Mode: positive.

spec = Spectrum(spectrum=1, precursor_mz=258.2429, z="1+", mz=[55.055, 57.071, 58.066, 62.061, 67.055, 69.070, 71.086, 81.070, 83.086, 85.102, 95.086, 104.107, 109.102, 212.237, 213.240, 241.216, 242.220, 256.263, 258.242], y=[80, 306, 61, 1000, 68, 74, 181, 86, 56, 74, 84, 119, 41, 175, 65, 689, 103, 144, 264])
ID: Lipid: NAE 13:0 (C15H31NO2, [M+H]+). Branching and the place of the chain on the backbone are not determined. Observed at 2.8 min.
Peaks: 55.055 C4H7+; 57.071 C4H9+; 58.066 C3H8N+; 62.061 C2H8NO+; 67.055 C5H7+; 69.070 C5H9+; 71.086 C5H11+; 81.070 C6H9+; 83.086 C6H11+; 85.102 C6H13+; 95.086 C7H11+; 109.102 C8H13+; 212.237 C14H30N+ loss of CH2O2; 241.216 C15H29O2+ loss of NH3; 258.242 precursor

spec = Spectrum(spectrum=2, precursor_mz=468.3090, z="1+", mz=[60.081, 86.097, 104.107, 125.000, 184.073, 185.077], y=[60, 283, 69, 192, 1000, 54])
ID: Fragments are those of a lysophosphatidylcholine. Mass fits LPC 14:0, C22H46NO7P, as [M+H]+. The spectrum gives chain length, not branching or attachment site. Observed at 2.8 min.
Peaks: 60.081 C3H10N+; 86.097 C5H12N+; 104.107 C5H14NO+; 125.000 C2H6O4P+; 184.073 C5H15NO4P+

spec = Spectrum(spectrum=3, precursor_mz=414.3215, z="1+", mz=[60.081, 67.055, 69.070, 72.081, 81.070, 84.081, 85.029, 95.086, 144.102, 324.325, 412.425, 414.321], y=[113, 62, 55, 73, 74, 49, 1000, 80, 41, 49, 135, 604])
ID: acylcarnitine; CAR 16:1;O; C23H43NO5; [M+H]+. Observed at 2.8 min.
Peaks: 60.081 C3H10N+; 67.055 C5H7+; 69.070 C5H9+; 72.081 C4H10N+; 81.070 C6H9+; 84.081 C5H10N+; 85.029 C4H5O2+; 95.086 C7H11+; 144.102 C7H14NO2+; 414.321 precursor

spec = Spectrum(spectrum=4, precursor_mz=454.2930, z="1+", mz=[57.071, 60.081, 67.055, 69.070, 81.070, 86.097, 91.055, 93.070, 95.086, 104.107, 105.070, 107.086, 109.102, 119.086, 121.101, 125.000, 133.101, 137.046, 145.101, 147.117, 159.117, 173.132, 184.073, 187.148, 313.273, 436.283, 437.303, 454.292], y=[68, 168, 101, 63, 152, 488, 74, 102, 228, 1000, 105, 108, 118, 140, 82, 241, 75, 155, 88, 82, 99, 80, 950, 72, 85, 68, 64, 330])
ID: Ion formula C21H45NO7P+; adduct and structure open. Class: Glycerophospholipids. Observed at 2.8 min.
Peaks: 57.071 C4H9+; 60.081 C3H10N+; 67.055 C5H7+; 69.070 C5H9+; 81.070 C6H9+; 86.097 C5H12N+; 91.055 C7H7+; 93.070 C7H9+; 95.086 C7H11+; 104.107 C5H14NO+; 105.070 C8H9+; 107.086 C8H11+; 109.102 C8H13+; 119.086 C9H11+; 121.101 C9H13+; 125.000 C2H6O4P+; 133.101 C10H13+; 145.101 C11H13+; 147.117 C11H15+; 159.117 C12H15+; 173.132 C13H17+; 184.073 C5H15NO4P+; 187.148 C14H19+; 313.273 C19H37O3+; 436.283 C21H43NO6P+ loss of H2O; 454.292 precursor

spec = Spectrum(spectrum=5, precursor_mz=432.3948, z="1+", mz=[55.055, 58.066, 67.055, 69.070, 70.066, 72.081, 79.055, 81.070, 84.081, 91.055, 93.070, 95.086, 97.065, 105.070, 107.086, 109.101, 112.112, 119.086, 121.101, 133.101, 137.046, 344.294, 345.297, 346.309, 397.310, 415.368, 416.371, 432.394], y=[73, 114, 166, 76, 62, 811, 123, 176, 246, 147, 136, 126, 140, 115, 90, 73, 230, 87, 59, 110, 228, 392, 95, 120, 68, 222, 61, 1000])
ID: Likely formula C27H49N3O ([M+H]+, ion C27H50N3O+). Observed at 2.8 min.
Peaks: 55.055 C4H7+; 58.066 C3H8N+; 67.055 C5H7+; 69.070 C5H9+; 70.066 C4H8N+; 72.081 C4H10N+; 79.055 C6H7+; 81.070 C6H9+; 84.081 C5H10N+; 91.055 C7H7+; 93.070 C7H9+; 95.086 C7H11+; 97.065 C6H9O+; 105.070 C8H9+; 107.086 C8H11+; 109.101 C8H13+; 112.112 C7H14N+; 119.086 C9H11+; 121.101 C9H13+; 133.101 C10H13+; 344.294 C23H38NO+ loss of C4H12N2; 415.368 C27H47N2O+ loss of NH3; 432.394 precursor

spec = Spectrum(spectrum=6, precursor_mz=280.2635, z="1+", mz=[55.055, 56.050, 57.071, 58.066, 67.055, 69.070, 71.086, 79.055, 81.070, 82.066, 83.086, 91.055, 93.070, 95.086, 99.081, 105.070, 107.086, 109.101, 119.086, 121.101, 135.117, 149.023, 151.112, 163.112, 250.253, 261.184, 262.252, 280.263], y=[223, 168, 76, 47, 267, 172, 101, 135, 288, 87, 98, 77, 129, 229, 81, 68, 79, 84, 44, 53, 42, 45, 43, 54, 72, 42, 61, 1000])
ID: Ion formula C18H34NO+; adduct and structure open. Observed at 2.8 min.
Peaks: 55.055 C4H7+; 56.050 C3H6N+; 57.071 C4H9+; 58.066 C3H8N+; 67.055 C5H7+; 69.070 C5H9+; 71.086 C5H11+; 79.055 C6H7+; 81.070 C6H9+; 82.066 C5H8N+; 83.086 C6H11+; 91.055 C7H7+; 93.070 C7H9+; 95.086 C7H11+; 99.081 C6H11O+; 105.070 C8H9+; 107.086 C8H11+; 109.101 C8H13+; 119.086 C9H11+; 121.101 C9H13+; 135.117 C10H15+; 151.112 C10H15O+; 250.253 C17H32N+ loss of CH2O; 280.263 precursor

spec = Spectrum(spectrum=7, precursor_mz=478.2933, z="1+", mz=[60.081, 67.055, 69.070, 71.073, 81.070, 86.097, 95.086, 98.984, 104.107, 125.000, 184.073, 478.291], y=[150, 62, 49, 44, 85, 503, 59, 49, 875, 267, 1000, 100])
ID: Lipid: LPC 15:2 (C23H44NO7P, [M+H]+). Observed at 2.8 min.
Peaks: 60.081 C3H10N+; 67.055 C5H7+; 69.070 C5H9+; 81.070 C6H9+; 86.097 C5H12N+; 95.086 C7H11+; 98.984 H4O4P+; 104.107 C5H14NO+; 125.000 C2H6O4P+; 184.073 C5H15NO4P+; 478.291 precursor

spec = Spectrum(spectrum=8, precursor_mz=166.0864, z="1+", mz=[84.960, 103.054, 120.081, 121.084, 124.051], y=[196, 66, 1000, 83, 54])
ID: Tentative: Phenylalanine (C9H11NO2, [M+H]+), O=C(O)C(N)Cc1ccccc1, or a close isomer. Observed at 2.8 min.
Peaks: 103.054 C8H7+ loss of CH5NO2; 120.081 C8H10N+ loss of CH2O2

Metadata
Organism: Mus musculus
Instrument: Q Exactive Plus
Treatment: carnitine
Material: large intestine tissue
Intestine segment position: C
Health: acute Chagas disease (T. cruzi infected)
Time: 10 days of treatment
Project: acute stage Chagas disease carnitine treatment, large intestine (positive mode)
